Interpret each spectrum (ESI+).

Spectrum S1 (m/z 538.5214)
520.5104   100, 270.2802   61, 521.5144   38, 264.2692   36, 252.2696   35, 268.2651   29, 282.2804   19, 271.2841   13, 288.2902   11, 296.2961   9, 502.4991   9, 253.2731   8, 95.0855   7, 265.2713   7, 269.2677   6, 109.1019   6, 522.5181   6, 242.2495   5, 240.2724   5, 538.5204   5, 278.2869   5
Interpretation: Level 3: Cer 18:1;O2/16:0 | C34H67NO3 | [M+H]+. RT = 9.6 min.
Peak assignments: 538.5204 = C34H68NO3+ precursor; 520.5104 = C34H66NO2+ loss of H2O; 502.4991 = C34H64NO+ loss of 2 H2O; 296.2961 = C19H38NO+; 288.2902 = C17H38NO2+; 282.2804 = C18H36NO+; 270.2802 = C17H36NO+; 268.2651 = C17H34NO+; 264.2692 = C18H34N+; 252.2696 = C17H34N+; 242.2495 = C15H32NO+; 109.1019 = C8H13+; 95.0855 = C7H11+

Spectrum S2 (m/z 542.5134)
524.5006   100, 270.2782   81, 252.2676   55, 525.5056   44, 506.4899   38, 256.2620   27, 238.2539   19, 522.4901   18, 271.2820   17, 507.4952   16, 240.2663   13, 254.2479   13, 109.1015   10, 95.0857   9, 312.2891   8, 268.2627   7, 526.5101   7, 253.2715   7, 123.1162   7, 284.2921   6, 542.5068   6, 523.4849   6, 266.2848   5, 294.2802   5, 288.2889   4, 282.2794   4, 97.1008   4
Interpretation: C33H68NO4+; most likely C33H67NO4 as [M+H]+. No structure assigned. Class: Sphingolipids. RT = 8.8 min.
Peak assignments: 524.5006 = C33H66NO3+ loss of H2O; 506.4899 = C33H64NO2+ loss of 2 H2O; 312.2891 = C19H38NO2+; 294.2802 = C19H36NO+; 288.2889 = C17H38NO2+; 282.2794 = C18H36NO+; 270.2782 = C17H36NO+; 268.2627 = C17H34NO+; 266.2848 = C18H36N+; 256.2620 = C16H34NO+; 254.2479 = C16H32NO+; 252.2676 = C17H34N+; 238.2539 = C16H32N+; 123.1162 = C9H15+; 109.1015 = C8H13+; 97.1008 = C7H13+; 95.0857 = C7H11+

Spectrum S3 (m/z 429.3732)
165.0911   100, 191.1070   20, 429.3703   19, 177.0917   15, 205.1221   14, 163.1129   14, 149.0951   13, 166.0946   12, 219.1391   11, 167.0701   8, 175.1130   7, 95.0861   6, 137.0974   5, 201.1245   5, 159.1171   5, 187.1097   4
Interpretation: Ion formula C29H49O2+; adduct and structure open. Class: Prenol lipids. RT = 9.3 min.
Peak assignments: 429.3703 = C29H49O2+ precursor; 219.1391 = C14H19O2+; 205.1221 = C13H17O2+; 191.1070 = C12H15O2+; 177.0917 = C11H13O2+; 175.1130 = C12H15O+; 165.0911 = C10H13O2+; 163.1129 = C11H15O+; 159.1171 = C12H15+; 149.0951 = C10H13O+; 137.0974 = C9H13O+; 95.0861 = C7H11+
Structure candidates, most likely first: Cc1c(C)c2c(c(C)c1O)C=CC(C)(CCCC(C)CCCC(C)CCCC(C)C)O2 as [M+H]+, p=0.12; Tocopherylquinone, CC1=C(C)C(=O)C(CCC(C)(O)CCCC(C)CCCC(C)CCCC(C)C)=C(C)C1=O as [M+H-H2O]+, p=0.09; Cc1c(C)c2c(c(C)c1O)CCC(C)(CCCC(C)CCCC(C)CCCC(C)(C)O)O2 as [M+H-H2O]+, p=0.04; 13-hydroxy-alpha-tocopherol, Cc1c(C)c2c(c(C)c1O)CCC(C)(CCCC(C)CCCC(C)CCCC(C)CO)O2 as [M+H-H2O]+, p=0.03; not listed, p=0.72

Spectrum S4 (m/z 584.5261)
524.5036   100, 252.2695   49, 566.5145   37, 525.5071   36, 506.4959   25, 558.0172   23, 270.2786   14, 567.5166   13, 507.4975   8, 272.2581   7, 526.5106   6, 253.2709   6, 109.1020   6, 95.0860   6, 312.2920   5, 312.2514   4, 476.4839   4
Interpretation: C35H70NO5+; most likely C35H69NO5 as [M+H]+. No structure assigned. RT = 9.3 min.
Peak assignments: 566.5145 = C35H68NO4+ loss of H2O; 524.5036 = C33H66NO3+ loss of C2H4O2; 506.4959 = C33H64NO2+ loss of C2H6O3; 476.4839 = C32H62NO+ loss of C3H8O4; 312.2920 = C19H38NO2+; 312.2514 = C18H34NO3+; 272.2581 = C16H34NO2+; 270.2786 = C17H36NO+; 252.2695 = C17H34N+; 109.1020 = C8H13+; 95.0860 = C7H11+

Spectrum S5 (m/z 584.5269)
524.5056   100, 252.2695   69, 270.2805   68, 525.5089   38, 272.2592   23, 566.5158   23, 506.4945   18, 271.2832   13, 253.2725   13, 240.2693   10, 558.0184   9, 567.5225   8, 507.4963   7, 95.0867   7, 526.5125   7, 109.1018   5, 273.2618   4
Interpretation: C35H70NO5+; most likely C35H69NO5 as [M+H]+. No structure assigned. RT = 9.6 min.
Peak assignments: 566.5158 = C35H68NO4+ loss of H2O; 524.5056 = C33H66NO3+ loss of C2H4O2; 506.4945 = C33H64NO2+ loss of C2H6O3; 272.2592 = C16H34NO2+; 270.2805 = C17H36NO+; 252.2695 = C17H34N+; 240.2693 = C16H34N+; 109.1018 = C8H13+; 95.0867 = C7H11+

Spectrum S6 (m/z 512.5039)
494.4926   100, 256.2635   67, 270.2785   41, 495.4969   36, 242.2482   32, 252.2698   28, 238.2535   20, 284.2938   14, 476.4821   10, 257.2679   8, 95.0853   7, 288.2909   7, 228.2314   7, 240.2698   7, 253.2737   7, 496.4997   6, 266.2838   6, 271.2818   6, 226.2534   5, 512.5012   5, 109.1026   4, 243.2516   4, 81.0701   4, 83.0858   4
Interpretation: C32H66NO3+; most likely C32H65NO3 as [M+H]+. No structure assigned. Class: Sphingolipids. RT = 9.2 min.
Peak assignments: 512.5012 = C32H66NO3+ precursor; 494.4926 = C32H64NO2+ loss of H2O; 476.4821 = C32H62NO+ loss of 2 H2O; 288.2909 = C17H38NO2+; 284.2938 = C18H38NO+; 270.2785 = C17H36NO+; 266.2838 = C18H36N+; 256.2635 = C16H34NO+; 252.2698 = C17H34N+; 242.2482 = C15H32NO+; 240.2698 = C16H34N+; 238.2535 = C16H32N+; 228.2314 = C14H30NO+; 226.2534 = C15H32N+; 109.1026 = C8H13+; 95.0853 = C7H11+; 83.0858 = C6H11+; 81.0701 = C6H9+

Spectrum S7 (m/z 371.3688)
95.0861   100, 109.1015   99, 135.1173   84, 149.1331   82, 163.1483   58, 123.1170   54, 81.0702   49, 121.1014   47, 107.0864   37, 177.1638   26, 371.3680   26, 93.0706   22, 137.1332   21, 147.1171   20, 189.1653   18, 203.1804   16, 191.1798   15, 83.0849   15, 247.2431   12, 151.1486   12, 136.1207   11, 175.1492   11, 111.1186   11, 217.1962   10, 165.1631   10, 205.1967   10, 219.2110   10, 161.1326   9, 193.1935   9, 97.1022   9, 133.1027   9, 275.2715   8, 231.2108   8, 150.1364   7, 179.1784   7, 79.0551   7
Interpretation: Ion formula C27H47+; adduct and structure open. Class: Steroids and steroid derivatives. RT = 9.5 min.
Peak assignments: 371.3680 = C27H47+ precursor; 275.2715 = C20H35+ loss of C7H12; 247.2431 = C18H31+ loss of C9H16; 231.2108 = C17H27+ loss of C10H20; 219.2110 = C16H27+ loss of C11H20; 217.1962 = C16H25+ loss of C11H22; 205.1967 = C15H25+ loss of C12H22; 203.1804 = C15H23+ loss of C12H24; 193.1935 = C14H25+ loss of C13H22; 191.1798 = C14H23+ loss of C13H24; 189.1653 = C14H21+ loss of C13H26; 179.1784 = C13H23+ loss of C14H24; 177.1638 = C13H21+ loss of C14H26; 175.1492 = C13H19+ loss of C14H28; 165.1631 = C12H21+; 163.1483 = C12H19+; 161.1326 = C12H17+; 151.1486 = C11H19+; 149.1331 = C11H17+; 147.1171 = C11H15+; 137.1332 = C10H17+; 135.1173 = C10H15+; 123.1170 = C9H15+; 121.1014 = C9H13+; 109.1015 = C8H13+; 107.0864 = C8H11+; 97.1022 = C7H13+; 95.0861 = C7H11+; 93.0706 = C7H9+; 83.0849 = C6H11+; 81.0702 = C6H9+; 79.0551 = C6H7+

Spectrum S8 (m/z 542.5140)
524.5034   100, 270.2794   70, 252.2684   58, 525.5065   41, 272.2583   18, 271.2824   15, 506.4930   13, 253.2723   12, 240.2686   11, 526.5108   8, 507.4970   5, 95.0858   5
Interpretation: C33H68NO4+; most likely C33H67NO4 as [M+H]+. No structure assigned. Class: Sphingolipids. RT = 9.1 min.
Peak assignments: 524.5034 = C33H66NO3+ loss of H2O; 506.4930 = C33H64NO2+ loss of 2 H2O; 272.2583 = C16H34NO2+; 270.2794 = C17H36NO+; 252.2684 = C17H34N+; 240.2686 = C16H34N+; 95.0858 = C7H11+

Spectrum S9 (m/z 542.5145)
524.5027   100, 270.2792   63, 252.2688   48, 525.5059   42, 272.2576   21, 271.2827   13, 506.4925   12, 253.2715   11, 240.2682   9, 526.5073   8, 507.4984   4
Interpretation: C33H68NO4+; most likely C33H67NO4 as [M+H]+. No structure assigned. Class: Sphingolipids. RT = 9.1 min.
Peak assignments: 524.5027 = C33H66NO3+ loss of H2O; 506.4925 = C33H64NO2+ loss of 2 H2O; 272.2576 = C16H34NO2+; 270.2792 = C17H36NO+; 252.2688 = C17H34N+; 240.2682 = C16H34N+

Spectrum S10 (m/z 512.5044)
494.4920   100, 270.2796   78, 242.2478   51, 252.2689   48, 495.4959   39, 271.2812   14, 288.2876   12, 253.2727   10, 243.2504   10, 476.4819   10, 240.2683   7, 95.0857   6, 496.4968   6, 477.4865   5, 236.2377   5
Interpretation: C32H66NO3+; most likely C32H65NO3 as [M+H]+. No structure assigned. Class: Sphingolipids. RT = 9.0 min.
Peak assignments: 494.4920 = C32H64NO2+ loss of H2O; 476.4819 = C32H62NO+ loss of 2 H2O; 288.2876 = C17H38NO2+; 270.2796 = C17H36NO+; 252.2689 = C17H34N+; 242.2478 = C15H32NO+; 240.2683 = C16H34N+; 236.2377 = C16H30N+; 95.0857 = C7H11+

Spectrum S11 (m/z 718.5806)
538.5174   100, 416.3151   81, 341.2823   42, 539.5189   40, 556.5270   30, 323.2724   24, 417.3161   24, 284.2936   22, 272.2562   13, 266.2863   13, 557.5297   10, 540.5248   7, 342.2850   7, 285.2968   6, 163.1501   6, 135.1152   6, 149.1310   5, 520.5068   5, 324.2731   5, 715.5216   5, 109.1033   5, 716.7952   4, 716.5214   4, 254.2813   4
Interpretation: C40H80NO9+; most likely C40H79NO9 as [M+H]+. No structure assigned. RT = 8.7 min.
Peak assignments: 556.5270 = C34H70NO4+ loss of C6H10O5; 538.5174 = C34H68NO3+ loss of C6H12O6; 520.5068 = C34H66NO2+ loss of C6H14O7; 341.2823 = C24H37O+; 323.2724 = C24H35+; 284.2936 = C18H38NO+; 272.2562 = C16H34NO2+; 266.2863 = C18H36N+

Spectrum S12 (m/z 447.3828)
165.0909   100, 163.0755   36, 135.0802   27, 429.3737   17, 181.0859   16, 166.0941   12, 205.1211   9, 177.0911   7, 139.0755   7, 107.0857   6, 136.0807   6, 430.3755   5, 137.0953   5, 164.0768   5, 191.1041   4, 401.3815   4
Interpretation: Ion formula C29H51O3+; adduct and structure open. Class: Prenol lipids. RT = 9.2 min.
Peak assignments: 429.3737 = C29H49O2+ loss of H2O; 205.1211 = C13H17O2+; 181.0859 = C10H13O3+; 177.0911 = C11H13O2+; 165.0909 = C10H13O2+; 163.0755 = C10H11O2+; 139.0755 = C8H11O2+; 137.0953 = C9H13O+; 135.0802 = C9H11O+; 107.0857 = C8H11+

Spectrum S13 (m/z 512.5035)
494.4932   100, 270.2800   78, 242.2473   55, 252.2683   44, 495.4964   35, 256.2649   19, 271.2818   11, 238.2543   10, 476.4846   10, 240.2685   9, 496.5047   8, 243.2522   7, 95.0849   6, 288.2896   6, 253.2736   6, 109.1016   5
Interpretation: C32H66NO3+; most likely C32H65NO3 as [M+H]+. No structure assigned. Class: Sphingolipids. RT = 9.1 min.
Peak assignments: 494.4932 = C32H64NO2+ loss of H2O; 476.4846 = C32H62NO+ loss of 2 H2O; 288.2896 = C17H38NO2+; 270.2800 = C17H36NO+; 256.2649 = C16H34NO+; 252.2683 = C17H34N+; 242.2473 = C15H32NO+; 240.2685 = C16H34N+; 238.2543 = C16H32N+; 109.1016 = C8H13+; 95.0849 = C7H11+

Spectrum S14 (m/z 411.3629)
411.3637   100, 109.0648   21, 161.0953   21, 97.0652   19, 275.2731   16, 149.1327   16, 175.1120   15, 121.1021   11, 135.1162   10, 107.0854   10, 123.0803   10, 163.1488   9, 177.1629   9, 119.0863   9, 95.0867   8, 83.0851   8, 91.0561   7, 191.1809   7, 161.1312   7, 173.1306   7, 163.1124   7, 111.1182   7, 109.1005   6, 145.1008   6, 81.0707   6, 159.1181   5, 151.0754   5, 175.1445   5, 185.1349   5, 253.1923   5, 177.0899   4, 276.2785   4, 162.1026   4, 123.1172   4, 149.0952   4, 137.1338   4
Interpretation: Tentative composition C29H47O+. RT = 9.4 min.
Peak assignments: 411.3637 = C29H47O+ precursor; 275.2731 = C20H35+ loss of C9H12O; 191.1809 = C14H23+; 177.1629 = C13H21+; 175.1120 = C12H15O+; 163.1488 = C12H19+; 163.1124 = C11H15O+; 161.1312 = C12H17+; 161.0953 = C11H13O+; 159.1181 = C12H15+; 149.1327 = C11H17+; 149.0952 = C10H13O+; 145.1008 = C11H13+; 137.1338 = C10H17+; 135.1162 = C10H15+; 123.1172 = C9H15+; 123.0803 = C8H11O+; 121.1021 = C9H13+; 119.0863 = C9H11+; 111.1182 = C8H15+; 109.1005 = C8H13+; 109.0648 = C7H9O+; 107.0854 = C8H11+; 97.0652 = C6H9O+; 95.0867 = C7H11+; 83.0851 = C6H11+; 81.0707 = C6H9+
Structure candidates for C29H46O [M+H]+, most likely first: C=C(C)C(C)(C)CCC(C)C1CCC2C3CCC4=CC(=O)CCC4(C)C3CCC12C, p=0.05; Stigmasta-4,22-dien-3-one, CCC(C=CC(C)C1CCC2C3CCC4=CC(=O)CCC4(C)C3CCC12C)C(C)C, p=0.04; C=C(CCC(C)C1CCC2C3CCC4=CC(=O)CCC4(C)C3CCC12C)C(C)(C)C, p=0.04; CCC(=CCC(C)C)C(C)C1CCC2C3CCC4=CC(=O)CCC4(C)C3CCC12C, p=0.04; not listed, p=0.83

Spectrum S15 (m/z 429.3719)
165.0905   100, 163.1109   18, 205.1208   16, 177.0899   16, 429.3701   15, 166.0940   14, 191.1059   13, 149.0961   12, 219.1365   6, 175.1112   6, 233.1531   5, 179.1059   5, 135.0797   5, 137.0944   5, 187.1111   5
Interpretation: Ion formula C29H49O2+; adduct and structure open. Class: Prenol lipids. RT = 8.7 min.
Peak assignments: 429.3701 = C29H49O2+ precursor; 233.1531 = C15H21O2+ loss of C14H28; 219.1365 = C14H19O2+; 205.1208 = C13H17O2+; 191.1059 = C12H15O2+; 187.1111 = C13H15O+; 179.1059 = C11H15O2+; 177.0899 = C11H13O2+; 175.1112 = C12H15O+; 165.0905 = C10H13O2+; 163.1109 = C11H15O+; 149.0961 = C10H13O+; 135.0797 = C9H11O+
Structure candidates for C29H48O2 [M+H]+, most likely first: Cc1c(C)c2c(c(C)c1O)CCC(C)(C=CCC(C)CCCC(C)CCCC(C)C)O2, p=0.26; not listed, p=0.74

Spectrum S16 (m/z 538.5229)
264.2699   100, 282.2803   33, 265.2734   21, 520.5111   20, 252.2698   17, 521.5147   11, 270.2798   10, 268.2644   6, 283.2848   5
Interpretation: C34H67NO3, [M+H]+: Cer 18:1;O2/16:0 or an isomer (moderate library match). Double-bond positions are not determined. Class: ceramide. RT = 9.6 min.
Peak assignments: 520.5111 = C34H66NO2+ loss of H2O; 282.2803 = C18H36NO+; 264.2699 = C18H34N+; 252.2698 = C17H34N+

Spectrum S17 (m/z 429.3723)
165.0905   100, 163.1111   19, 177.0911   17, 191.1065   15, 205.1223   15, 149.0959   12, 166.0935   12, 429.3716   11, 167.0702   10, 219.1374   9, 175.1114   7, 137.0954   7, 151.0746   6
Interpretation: Ion formula C29H49O2+; adduct and structure open. Class: Prenol lipids. RT = 8.9 min.
Peak assignments: 429.3716 = C29H49O2+ precursor; 219.1374 = C14H19O2+; 205.1223 = C13H17O2+; 191.1065 = C12H15O2+; 177.0911 = C11H13O2+; 175.1114 = C12H15O+; 165.0905 = C10H13O2+; 163.1111 = C11H15O+; 151.0746 = C9H11O2+; 149.0959 = C10H13O+; 137.0954 = C9H13O+
Structure candidates, most likely first: Cc1c(C)c2c(c(C)c1O)C=CC(C)(CCCC(C)CCCC(C)CCCC(C)C)O2 as [M+H]+, p=0.12; Tocopherylquinone, CC1=C(C)C(=O)C(CCC(C)(O)CCCC(C)CCCC(C)CCCC(C)C)=C(C)C1=O as [M+H-H2O]+, p=0.09; Cc1c(C)c2c(c(C)c1O)CCC(C)(CCCC(C)CCCC(C)CCCC(C)(C)O)O2 as [M+H-H2O]+, p=0.04; 13-hydroxy-alpha-tocopherol, Cc1c(C)c2c(c(C)c1O)CCC(C)(CCCC(C)CCCC(C)CCCC(C)CO)O2 as [M+H-H2O]+, p=0.03; not listed, p=0.72

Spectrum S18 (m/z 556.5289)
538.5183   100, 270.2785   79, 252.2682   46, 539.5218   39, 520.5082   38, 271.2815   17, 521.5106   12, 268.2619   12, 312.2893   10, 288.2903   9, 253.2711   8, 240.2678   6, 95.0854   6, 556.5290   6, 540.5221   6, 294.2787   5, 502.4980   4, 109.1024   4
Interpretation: C34H70NO4+; most likely C34H69NO4 as [M+H]+. No structure assigned. Class: Sphingolipids. RT = 9.0 min.
Peak assignments: 556.5290 = C34H70NO4+ precursor; 538.5183 = C34H68NO3+ loss of H2O; 520.5082 = C34H66NO2+ loss of 2 H2O; 502.4980 = C34H64NO+ loss of 3 H2O; 312.2893 = C19H38NO2+; 294.2787 = C19H36NO+; 288.2903 = C17H38NO2+; 270.2785 = C17H36NO+; 268.2619 = C17H34NO+; 252.2682 = C17H34N+; 240.2678 = C16H34N+; 109.1024 = C8H13+; 95.0854 = C7H11+
